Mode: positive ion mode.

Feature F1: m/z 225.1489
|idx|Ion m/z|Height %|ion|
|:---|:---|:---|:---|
|1|95.0492|11|C6H7O+ (loss of C7H14O2)|
|2|95.0856|9|C7H11+ (loss of C6H10O3)|
|3|105.0701|13|C8H9+ (loss of C5H12O3)|
|4|107.0857|11|C8H11+ (loss of C5H10O3)|
|5|109.0649|30|C7H9O+ (loss of C6H12O2)|
|6|119.0857|13|C9H11+ (loss of C4H10O3)|
|7|123.0805|13|C8H11O+ (loss of C5H10O2)|
|8|133.1013|9|C10H13+ (loss of C3H8O3)|
|9|147.0807|14|C10H11O+ (loss of C3H10O2)|
|10|147.1170|10|C11H15+ (loss of C2H6O3)|
|11|149.0963|13|C10H13O+ (loss of C3H8O2)|
|12|151.0756|12|C9H11O2+ (loss of C4H10O)|
|13|151.1119|14|C10H15O+ (loss of C3H6O2)|
|14|165.0913|27|C10H13O2+ (loss of C3H8O)|
|15|165.1277|100|C11H17O+ (loss of C2H4O2)|
|16|193.0863|14||
|17|207.1383|16|C13H19O2+ (loss of H2O)|
|18|225.1467|19|C13H21O3+ precursor|
Annotation: Composition C13H21O3+; not identified further. Confidence 1.00. Retention 383 s.

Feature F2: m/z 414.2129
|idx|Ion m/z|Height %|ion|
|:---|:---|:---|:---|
|1|204.1755|33|C14H22N+|
|2|259.1328|34||
|3|273.1474|33||
|4|287.1279|33|C17H19O4+ (loss of C3H13NO4)|
|5|301.1433|56|C18H21O4+ (loss of C2H11NO4)|
|6|315.1586|35|C19H23O4+ (loss of CH9NO4)|
|7|319.1541|53|C18H23O5+ (loss of C2H9NO3)|
|8|333.1701|57|C19H25O5+ (loss of CH7NO3)|
|9|337.1648|35|C18H25O6+ (loss of C2H7NO2)|
|10|347.1493|62|C19H23O6+ (loss of CH9NO2)|
|11|351.1435|38|C18H23O7+ (loss of C2H9NO)|
|12|351.1820|36||
|13|361.1650|70|C20H25O6+ (loss of 2 H2O + NH3)|
|14|365.1228|34||
|15|365.1602|59|C19H25O7+ (loss of CH7NO)|
|16|379.1369|44||
|17|379.1756|100|C20H27O7+ (loss of H2O + NH3)|
|18|397.1937|44||
Annotation: Composition C20H32NO8+; not identified further. Confidence 1.00. Retention 389 s.

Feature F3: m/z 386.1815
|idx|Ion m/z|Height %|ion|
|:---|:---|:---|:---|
|1|203.1069|32|C13H15O2+ (loss of C5H13NO6)|
|2|231.1020|34||
|3|245.1172|40|C15H17O3+ (loss of C3H11NO5)|
|4|263.1281|40|C15H19O4+ (loss of C3H9NO4)|
|5|273.1124|46|C16H17O4+ (loss of C2H11NO4)|
|6|273.1484|32|C17H21O3+ (loss of CH7NO5)|
|7|291.1229|71|C16H19O5+ (loss of C2H9NO3)|
|8|305.1383|53|C17H21O5+ (loss of CH7NO3)|
|9|305.1746|35||
|10|309.1330|40|C16H21O6+ (loss of C2H7NO2)|
|11|319.1176|60|C17H19O6+ (loss of CH9NO2)|
|12|319.1544|39||
|13|323.1490|60|C17H23O6+ (loss of CH5NO2)|
|14|333.1697|44||
|15|337.1280|83|C17H21O7+ (loss of CH7NO)|
|16|351.1439|100|C18H23O7+ (loss of H2O + NH3)|
|17|351.1816|57||
|18|369.1543|74|C18H25O8+ (loss of NH3)|
Annotation: Likely formula C18H24O8 ([M+NH4]+, ion C18H28NO8+). Confidence 0.98. Retention 391 s.

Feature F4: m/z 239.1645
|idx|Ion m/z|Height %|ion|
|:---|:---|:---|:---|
|1|81.0701|13|C6H9+ (loss of C8H14O3)|
|2|95.0857|19|C7H11+ (loss of C7H12O3)|
|3|97.0650|25|C6H9O+ (loss of C8H14O2)|
|4|105.0700|14|C8H9+ (loss of C6H14O3)|
|5|109.1014|21|C8H13+ (loss of C6H10O3)|
|6|113.0598|20|C6H9O2+ (loss of C8H14O)|
|7|119.0857|25|C9H11+ (loss of C5H12O3)|
|8|123.0806|18|C8H11O+ (loss of C6H12O2)|
|9|125.0599|19|C7H9O2+ (loss of C7H14O)|
|10|133.1013|16|C10H13+ (loss of C4H10O3)|
|11|137.0963|16|C9H13O+ (loss of C5H10O2)|
|12|161.1327|17|C12H17+ (loss of C2H6O3)|
|13|177.1276|15|C12H17O+ (loss of C2H6O2)|
|14|179.1069|19|C11H15O2+ (loss of C3H8O)|
|15|193.1590|93|C13H21O+ (loss of CH2O2)|
|16|207.1016|16||
|17|221.1539|100|C14H21O2+ (loss of H2O)|
|18|239.1642|74|C14H23O3+ precursor|
Annotation: Composition C14H23O3+; not identified further. Confidence 1.00. Retention 391 s.

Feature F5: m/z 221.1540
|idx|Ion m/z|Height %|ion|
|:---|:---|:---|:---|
|1|88.0217|11||
|2|93.0701|6|C7H9+ (loss of C7H12O2)|
|3|95.0857|6|C7H11+ (loss of C7H10O2)|
|4|105.0700|11|C8H9+ (loss of C6H12O2)|
|5|119.0857|13|C9H11+ (loss of C5H10O2)|
|6|123.0805|10|C8H11O+ (loss of C6H10O)|
|7|133.1013|10|C10H13+ (loss of C4H8O2)|
|8|137.0963|6|C9H13O+ (loss of C5H8O)|
|9|147.0808|6|C10H11O+ (loss of C4H10O)|
|10|147.1169|6|C11H15+ (loss of C3H6O2)|
|11|161.0964|13|C11H13O+ (loss of C3H8O)|
|12|161.1327|14|C12H17+ (loss of C2H4O2)|
|13|175.1119|6|C12H15O+ (loss of C2H6O)|
|14|175.1485|6|C13H19+ (loss of CH2O2)|
|15|178.1228|6||
|16|193.1589|100|C13H21O+ (loss of CO)|
|17|203.1435|8|C14H19O+ (loss of H2O)|
|18|221.1534|37|C14H21O2+ precursor|
Annotation: Composition C14H21O2+; not identified further. Confidence 1.00. Retention 392 s.

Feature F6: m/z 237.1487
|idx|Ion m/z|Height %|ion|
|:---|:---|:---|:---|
|1|105.0700|4|C8H9+ (loss of C6H12O3)|
|2|107.0856|4|C8H11+ (loss of C6H10O3)|
|3|109.0649|4|C7H9O+ (loss of C7H12O2)|
|4|119.0856|6|C9H11+ (loss of C5H10O3)|
|5|121.0649|5|C8H9O+ (loss of C6H12O2)|
|6|123.0805|5|C8H11O+ (loss of C6H10O2)|
|7|131.0857|5|C10H11+ (loss of C4H10O3)|
|8|133.1013|8|C10H13+ (loss of C4H8O3)|
|9|135.0805|6|C9H11O+ (loss of C5H10O2)|
|10|137.0598|6|C8H9O2+ (loss of C6H12O)|
|11|147.1170|4|C11H15+ (loss of C3H6O3)|
|12|159.1171|25|C12H15+ (loss of C2H6O3)|
|13|163.0756|8|C10H11O2+ (loss of C4H10O)|
|14|177.0913|5|C11H13O2+ (loss of C3H8O)|
|15|177.1273|9|C12H17O+ (loss of C2H4O2)|
|16|181.0862|14|C10H13O3+ (loss of C4H8)|
|17|219.1382|11|C14H19O2+ (loss of H2O)|
|18|237.1484|100|C14H21O3+ precursor|
Annotation: Likely formula C14H20O3 ([M+H]+, ion C14H21O3+). Confidence 0.90. Retention 396 s.

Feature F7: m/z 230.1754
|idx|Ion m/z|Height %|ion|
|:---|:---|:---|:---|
|1|99.0806|4|C6H11O+ (loss of C6H13NO2)|
|2|107.0856|4|C8H11+ (loss of C4H13NO3)|
|3|109.1014|6|C8H13+ (loss of C4H11NO3)|
|4|111.0806|8|C7H11O+ (loss of C5H13NO2)|
|5|119.0856|8|C9H11+ (loss of C3H13NO3)|
|6|121.1013|27|C9H13+ (loss of C3H11NO3)|
|7|124.0758|6||
|8|135.1171|6|C10H15+ (loss of C2H9NO3)|
|9|137.0962|35|C9H13O+ (loss of C3H11NO2)|
|10|142.0864|12||
|11|149.1327|22|C11H17+ (loss of CH7NO3)|
|12|159.1170|6|C12H15+ (loss of H9NO3)|
|13|170.1542|14|C10H20NO+ (loss of C2H4O2)|
|14|177.1276|38|C12H17O+ (loss of 2 H2O + NH3)|
|15|195.1382|100|C12H19O2+ (loss of H2O + NH3)|
|16|198.1490|36|C11H20NO2+ (loss of CH4O)|
|17|199.0605|4||
|18|213.1489|12|C12H21O3+ (loss of NH3)|
Annotation: Composition C12H24NO3+; not identified further. Confidence 1.00. Retention 405 s.

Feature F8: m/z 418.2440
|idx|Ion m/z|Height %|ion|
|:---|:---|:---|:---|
|1|83.0485|9|C5H7O+|
|2|85.0277|18|C4H5O2+|
|3|99.0442|31|C5H7O2+|
|4|101.0599|17|C5H9O2+|
|5|111.0442|43|C6H7O2+|
|6|128.1072|38|C7H14NO+|
|7|129.0548|22|C6H9O3+|
|8|149.0600|24|C9H9O2+|
|9|156.1022|68|C8H14NO2+|
|10|169.0863|22|C9H13O3+|
|11|187.0968|19|C9H15O4+|
|12|205.1228|10|C13H17O2+|
|13|214.1443|18|C11H20NO3+|
|14|227.1277|17|C12H19O4+ (loss of C8H17NO4)|
|15|233.1174|22||
|16|245.1386|100|C12H21O5+ (loss of C8H15NO3)|
|17|277.1440|16||
|18|351.1446|8||
Annotation: Likely formula C20H35NO8 ([M+H]+, ion C20H36NO8+). Confidence 0.89. Retention 407 s.

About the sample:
Source given for the study: environmental samples
MS platform: Q Exactive
Extract: solid-phase extraction (PPL)
Setting: coral reef, Moorea
Material: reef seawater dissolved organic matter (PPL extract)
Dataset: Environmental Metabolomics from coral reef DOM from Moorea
